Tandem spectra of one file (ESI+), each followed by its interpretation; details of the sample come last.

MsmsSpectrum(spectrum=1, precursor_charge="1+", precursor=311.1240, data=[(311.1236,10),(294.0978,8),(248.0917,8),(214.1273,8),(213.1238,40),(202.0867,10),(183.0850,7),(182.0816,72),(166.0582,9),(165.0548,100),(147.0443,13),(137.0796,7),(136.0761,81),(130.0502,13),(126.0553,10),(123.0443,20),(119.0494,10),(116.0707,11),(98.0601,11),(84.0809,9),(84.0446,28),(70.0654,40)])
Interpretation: Diagnostic: 136.0761 tyrosine immonium. Tentative: Glutamyltyrosine (C14H18N2O6, [M+H]+), NC(CCC(O)=NC(Cc1ccc(O)cc1)C(=O)O)C(=O)O, or a close isomer. Class: Organic acids and derivatives / Carboxylic acids and derivatives. Eluted at 0.6 min.

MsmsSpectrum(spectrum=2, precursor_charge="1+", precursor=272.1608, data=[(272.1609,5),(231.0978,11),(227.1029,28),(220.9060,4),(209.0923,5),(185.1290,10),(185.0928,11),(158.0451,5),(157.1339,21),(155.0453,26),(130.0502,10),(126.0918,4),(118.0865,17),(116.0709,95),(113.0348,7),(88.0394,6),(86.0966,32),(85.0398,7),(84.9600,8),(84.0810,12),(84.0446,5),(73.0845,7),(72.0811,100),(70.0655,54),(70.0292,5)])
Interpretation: C12H22N3O4+; most likely C12H21N3O4 as [M+H]+. No structure assigned. Eluted at 0.6 min.

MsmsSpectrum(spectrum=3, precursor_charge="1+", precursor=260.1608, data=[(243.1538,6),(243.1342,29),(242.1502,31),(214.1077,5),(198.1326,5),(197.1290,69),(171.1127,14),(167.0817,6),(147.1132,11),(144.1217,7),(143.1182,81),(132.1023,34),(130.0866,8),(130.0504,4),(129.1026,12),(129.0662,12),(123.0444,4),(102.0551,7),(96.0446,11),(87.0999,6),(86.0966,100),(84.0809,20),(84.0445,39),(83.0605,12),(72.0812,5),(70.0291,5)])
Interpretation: Assigned ions: 242.1502 C11H20N3O3+, 197.1290 C10H17N2O2+, 143.1182 C7H15N2O+, 132.1023 C6H14NO2+, 86.0966 C5H12N+, 84.0445 C4H6NO+. C11H22N3O4+; most likely C11H21N3O4 as [M+H]+. No structure assigned. Eluted at 0.6 min.
Possible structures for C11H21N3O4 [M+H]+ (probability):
  Gln-Ile, CCC(C)C(NC(=O)C(N)CCC(N)=O)C(=O)O, p=0.13
  Gln-Leu, CC(C)CC(NC(=O)C(N)CCC(N)=O)C(=O)O, p=0.04
  not listed, p=0.83

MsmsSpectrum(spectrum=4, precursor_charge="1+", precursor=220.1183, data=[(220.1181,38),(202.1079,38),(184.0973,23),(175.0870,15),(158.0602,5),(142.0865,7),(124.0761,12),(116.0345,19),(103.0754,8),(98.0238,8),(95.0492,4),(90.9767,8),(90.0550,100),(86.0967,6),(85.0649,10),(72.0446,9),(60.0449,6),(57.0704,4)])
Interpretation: The precursor loses H2O (water) to 202.1079. C9H17NO5, seen as [M+H]+. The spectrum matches pantothenic acid, C(O)(C(=O)NCCC(=O)O)C(C)(C)CO (MSI level 2). Compound class: Organooxygen compounds. Eluted at 0.6 min.

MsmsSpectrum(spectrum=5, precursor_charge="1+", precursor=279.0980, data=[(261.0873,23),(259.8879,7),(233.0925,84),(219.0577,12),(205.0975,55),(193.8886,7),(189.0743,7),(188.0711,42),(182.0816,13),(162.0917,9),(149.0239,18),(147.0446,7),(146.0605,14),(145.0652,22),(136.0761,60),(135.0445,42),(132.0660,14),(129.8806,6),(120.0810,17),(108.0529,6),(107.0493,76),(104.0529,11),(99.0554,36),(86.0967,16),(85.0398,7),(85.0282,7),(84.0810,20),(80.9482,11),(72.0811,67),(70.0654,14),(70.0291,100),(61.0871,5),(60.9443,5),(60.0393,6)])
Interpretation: Fragments: 233.0925 C12H13N2O3+, 107.0493 C7H7O+, 72.0811 C4H10N+, 70.0291 C3H4NO+. C13H15N2O5+; most likely C13H14N2O5 as [M+H]+. No structure assigned. Likely class: Carboxylic acids and derivatives. Eluted at 0.6 min.
Possible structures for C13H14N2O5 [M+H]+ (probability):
  O=C(O)CC1NC(=O)C(Cc2ccc(O)cc2)NC1=O (in silico), p=0.13
  not listed, p=0.87

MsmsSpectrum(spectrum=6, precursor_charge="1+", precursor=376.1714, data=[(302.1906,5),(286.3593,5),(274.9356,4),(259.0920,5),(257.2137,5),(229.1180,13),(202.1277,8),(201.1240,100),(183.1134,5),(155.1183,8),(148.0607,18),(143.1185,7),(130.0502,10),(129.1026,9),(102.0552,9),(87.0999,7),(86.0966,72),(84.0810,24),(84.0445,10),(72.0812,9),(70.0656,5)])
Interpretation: C15H26N3O8+; most likely C15H25N3O8 as [M+H]+. No structure assigned. Eluted at 0.6 min.
Possible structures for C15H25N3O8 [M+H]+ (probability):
  Asp-Ile-Glu, CCC(C)C(NC(=O)C(N)CC(=O)O)C(=O)NC(CCC(=O)O)C(=O)O, p=0.07
  Asp-Leu-Glu, CC(C)CC(NC(=O)C(N)CC(=O)O)C(=O)NC(CCC(=O)O)C(=O)O, p=0.05
  not listed, p=0.88

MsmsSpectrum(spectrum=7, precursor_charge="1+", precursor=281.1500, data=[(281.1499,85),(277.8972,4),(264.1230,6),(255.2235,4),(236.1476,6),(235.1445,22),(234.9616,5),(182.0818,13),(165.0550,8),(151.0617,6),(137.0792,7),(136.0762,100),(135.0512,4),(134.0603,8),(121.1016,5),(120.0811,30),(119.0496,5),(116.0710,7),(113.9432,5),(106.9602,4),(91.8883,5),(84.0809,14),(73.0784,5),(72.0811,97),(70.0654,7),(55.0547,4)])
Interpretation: Assigned ions: 235.1445 C13H19N2O2+, 136.0762 C8H10NO+, 120.0811 C8H10N+, 72.0811 C4H10N+. C14H21N2O4+; most likely C14H20N2O4 as [M+H]+. No structure assigned. Likely class: Carboxylic acids and derivatives. Eluted at 0.6 min.
Possible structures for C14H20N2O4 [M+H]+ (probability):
  Val-Tyr, CC(C)C(N)C(=O)NC(Cc1ccc(O)cc1)C(=O)O, p=0.17
  Tyrosyl-Valine, CC(C)C(NC(=O)C(N)Cc1ccc(O)cc1)C(=O)O, p=0.04
  not listed, p=0.79

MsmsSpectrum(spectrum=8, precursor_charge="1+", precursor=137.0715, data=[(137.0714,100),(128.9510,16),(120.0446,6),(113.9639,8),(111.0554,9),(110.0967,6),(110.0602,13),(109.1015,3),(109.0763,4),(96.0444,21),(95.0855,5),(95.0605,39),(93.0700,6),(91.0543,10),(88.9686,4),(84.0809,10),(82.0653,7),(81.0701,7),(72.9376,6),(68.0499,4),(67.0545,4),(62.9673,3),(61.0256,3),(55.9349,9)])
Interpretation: Assigned ions: 111.0554 C5H7N2O+, 110.0602 C6H8NO+, 96.0444 C5H6NO+, 95.0605 C5H7N2+, 82.0653 C5H8N+, 81.0701 C6H9+. Composition C7H9N2O+; not identified further. Eluted at 0.6 min.

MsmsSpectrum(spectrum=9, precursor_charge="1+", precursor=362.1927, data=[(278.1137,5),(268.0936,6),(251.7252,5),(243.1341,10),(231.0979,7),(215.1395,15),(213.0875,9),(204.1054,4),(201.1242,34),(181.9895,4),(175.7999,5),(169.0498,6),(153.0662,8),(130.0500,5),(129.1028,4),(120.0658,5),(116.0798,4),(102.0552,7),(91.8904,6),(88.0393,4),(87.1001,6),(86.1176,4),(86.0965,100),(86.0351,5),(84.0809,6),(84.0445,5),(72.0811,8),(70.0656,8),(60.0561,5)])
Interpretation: Fragment formulas: 201.1242 C9H17N2O3+, 86.0965 C5H12N+. C15H28N3O7+; most likely C15H27N3O7 as [M+H]+. No structure assigned. Likely class: Polypeptides. Eluted at 0.6 min.
Possible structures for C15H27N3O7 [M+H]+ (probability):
  Leu-Glu-Thr, CC(C)CC(N)C(=O)NC(CCC(=O)O)C(=O)NC(C(=O)O)C(C)O, p=0.12
  Ile-Glu-Thr, CCC(C)C(N)C(=O)NC(CCC(=O)O)C(=O)NC(C(=O)O)C(C)O, p=0.07
  not listed, p=0.81

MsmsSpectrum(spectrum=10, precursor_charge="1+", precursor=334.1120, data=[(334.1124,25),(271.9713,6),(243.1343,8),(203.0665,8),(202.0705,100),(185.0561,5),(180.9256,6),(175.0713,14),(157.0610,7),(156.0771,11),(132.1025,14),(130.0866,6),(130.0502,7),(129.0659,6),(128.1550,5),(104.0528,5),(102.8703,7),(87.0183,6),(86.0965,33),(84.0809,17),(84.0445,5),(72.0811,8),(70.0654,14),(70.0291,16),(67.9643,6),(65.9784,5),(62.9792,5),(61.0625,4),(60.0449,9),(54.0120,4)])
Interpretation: Fragment formulas: 86.0965 C5H12N+, 84.0809 C5H10N+, 70.0654 C4H8N+, 70.0291 C3H4NO+. C12H17N5NaO5+; most likely C12H17N5O5 as [M+Na]+. No structure assigned. Likely class: Purine nucleosides. Eluted at 0.6 min.
Possible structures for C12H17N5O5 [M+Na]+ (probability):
  N2,N2-Dimethylguanosine, CN(C)c1nc2c(ncn2C2OC(CO)C(O)C2O)c(=O)[nH]1, p=0.25
  OCCNc1ncnc2c1ncn2C1OC(CO)C(O)C1O, p=0.03
  not listed, p=0.72

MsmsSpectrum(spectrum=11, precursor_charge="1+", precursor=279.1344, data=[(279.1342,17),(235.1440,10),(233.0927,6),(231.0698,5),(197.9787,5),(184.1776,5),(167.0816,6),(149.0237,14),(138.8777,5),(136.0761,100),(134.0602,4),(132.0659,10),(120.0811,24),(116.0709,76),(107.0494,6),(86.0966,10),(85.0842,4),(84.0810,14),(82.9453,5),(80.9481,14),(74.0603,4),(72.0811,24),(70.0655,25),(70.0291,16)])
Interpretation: Marker ions: 136.0761 tyrosine immonium. [M+H]+ of C14H18N2O4. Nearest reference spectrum tyrosyl-proline, NC(Cc1ccc(O)cc1)C(=O)N1CCCC1C(=O)O; the fit is partial, so an isomer is as likely. Compound class: Carboxylic acids and derivatives. Eluted at 0.7 min.

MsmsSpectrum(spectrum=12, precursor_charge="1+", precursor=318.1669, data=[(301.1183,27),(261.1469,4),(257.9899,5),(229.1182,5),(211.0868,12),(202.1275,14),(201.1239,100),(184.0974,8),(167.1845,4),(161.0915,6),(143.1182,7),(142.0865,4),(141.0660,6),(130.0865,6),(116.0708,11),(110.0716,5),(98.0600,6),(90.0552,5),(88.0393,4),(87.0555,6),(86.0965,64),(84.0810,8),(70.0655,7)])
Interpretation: Fragments: 201.1239 C9H17N2O3+, 184.0974 C9H14NO3+, 116.0708 C5H10NO2+, 86.0965 C5H12N+, 84.0810 C5H10N+, 70.0655 C4H8N+. C13H24N3O6+; most likely C13H23N3O6 as [M+H]+. No structure assigned. Eluted at 0.7 min.
Possible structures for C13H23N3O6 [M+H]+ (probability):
  Asp-Ile-Ala, CCC(C)C(NC(=O)C(N)CC(=O)O)C(=O)NC(C)C(=O)O, p=0.16
  Leu-Asp-Ala, CC(C)CC(N)C(=O)NC(CC(=O)O)C(=O)NC(C)C(=O)O, p=0.09
  Asp-Leu-Ala, CC(C)CC(NC(=O)C(N)CC(=O)O)C(=O)NC(C)C(=O)O, p=0.07
  Ile-Asp-Ala, CCC(C)C(N)C(=O)NC(CC(=O)O)C(=O)NC(C)C(=O)O, p=0.04
  not listed, p=0.64

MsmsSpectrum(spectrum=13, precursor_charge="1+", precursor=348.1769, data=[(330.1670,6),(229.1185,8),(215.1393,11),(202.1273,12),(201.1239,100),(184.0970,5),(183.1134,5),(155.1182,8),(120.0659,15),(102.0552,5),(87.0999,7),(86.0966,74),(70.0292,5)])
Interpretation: Peaks explained: 201.1239 C9H17N2O3+, 120.0659 C4H10NO3+, 86.0966 C5H12N+. C14H26N3O7+; most likely C14H25N3O7 as [M+H]+. No structure assigned. Eluted at 0.7 min.
Possible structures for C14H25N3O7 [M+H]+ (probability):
  Asp-Leu-Thr, CC(C)CC(NC(=O)C(N)CC(=O)O)C(=O)NC(C(=O)O)C(C)O, p=0.20
  Asp-Ile-Thr, CCC(C)C(NC(=O)C(N)CC(=O)O)C(=O)NC(C(=O)O)C(C)O, p=0.13
  not listed, p=0.67

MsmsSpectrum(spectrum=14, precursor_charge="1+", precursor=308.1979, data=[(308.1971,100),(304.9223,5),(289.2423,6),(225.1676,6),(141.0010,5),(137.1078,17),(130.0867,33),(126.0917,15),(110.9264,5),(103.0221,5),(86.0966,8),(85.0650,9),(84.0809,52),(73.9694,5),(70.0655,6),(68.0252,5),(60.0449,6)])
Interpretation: Fragment formulas: 137.1078 C8H13N2+, 130.0867 C6H12NO2+, 84.0809 C5H10N+. Composition C16H26N3O3+; not identified further. Likely class: Carboxylic acids and derivatives. Eluted at 0.7 min.
Possible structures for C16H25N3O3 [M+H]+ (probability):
  CC(=O)NC(CCCCn1c(C)nc2c1CCCC2)C(=O)O (in silico), p=0.09
  CC(=O)NC(CCCCn1ccnc1C1CCCC1)C(=O)O (in silico), p=0.04
  not listed, p=0.87

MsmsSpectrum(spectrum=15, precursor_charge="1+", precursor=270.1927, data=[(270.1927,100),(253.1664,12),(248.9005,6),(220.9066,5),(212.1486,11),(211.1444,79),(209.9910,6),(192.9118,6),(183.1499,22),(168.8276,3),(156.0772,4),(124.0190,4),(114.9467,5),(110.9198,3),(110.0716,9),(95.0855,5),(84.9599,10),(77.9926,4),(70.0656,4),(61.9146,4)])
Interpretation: Main product ions: 253.1664 C12H21N4O2+, 211.1444 C11H19N2O2+, 183.1499 C10H19N2O+. C12H24N5O2+; most likely C12H23N5O2 as [M+H]+. No structure assigned. Likely class: Carboxylic acids and derivatives. Eluted at 0.7 min.
Possible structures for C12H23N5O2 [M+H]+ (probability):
  cyclo(L-Leu-Arg), CC(C)CC1NC(=O)C(CCCNC(=N)N)NC1=O, p=0.36
  CCC(C)C1NC(=O)C(CCCNC(=N)N)NC1=O (in silico), p=0.08
  not listed, p=0.56

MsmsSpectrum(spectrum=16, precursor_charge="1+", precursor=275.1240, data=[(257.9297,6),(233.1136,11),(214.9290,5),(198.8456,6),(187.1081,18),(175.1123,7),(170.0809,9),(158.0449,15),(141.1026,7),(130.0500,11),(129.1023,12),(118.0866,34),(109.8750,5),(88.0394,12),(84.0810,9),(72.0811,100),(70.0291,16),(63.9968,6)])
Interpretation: C11H19N2O6+; most likely C11H18N2O6 as [M+H]+. No structure assigned. Likely class: Carboxylic acids and derivatives. Eluted at 0.8 min.

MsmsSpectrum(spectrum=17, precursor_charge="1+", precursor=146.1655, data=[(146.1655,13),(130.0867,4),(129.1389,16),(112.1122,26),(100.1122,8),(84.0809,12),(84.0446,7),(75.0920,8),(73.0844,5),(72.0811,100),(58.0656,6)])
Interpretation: Losses: H3N (ammonia) to 129.1389. Level 2: spermidine | C7H19N3 | [M+H]+ | NCCCCNCCCN Stereochemistry is not determined. Belongs to Organonitrogen compounds. Eluted at 0.9 min.

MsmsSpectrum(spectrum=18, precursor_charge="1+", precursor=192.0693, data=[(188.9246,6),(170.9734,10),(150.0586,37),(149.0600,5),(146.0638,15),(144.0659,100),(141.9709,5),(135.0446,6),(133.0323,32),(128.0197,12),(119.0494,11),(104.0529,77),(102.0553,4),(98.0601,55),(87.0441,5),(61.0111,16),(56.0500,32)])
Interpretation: Losses: CH4S (methanethiol) to 144.0659. [M+H]+, C7H13NO3S, CSCCC(N=C(C)O)C(=O)O, N-acetyl-dl-methionine [level 2] The isomer CCCC(=O)NC(CS)C(=O)O fits about as well. (Organic acids and derivatives > Carboxylic acids and derivatives). Eluted at 1.1 min.

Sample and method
Species: Mus musculus
Instrument: Q Exactive
Sample metadata: material: feces; treatment: mono-colonized with Lactobacillus gasseri
Study: Mono-Colonized GF Reporter Mice
Repository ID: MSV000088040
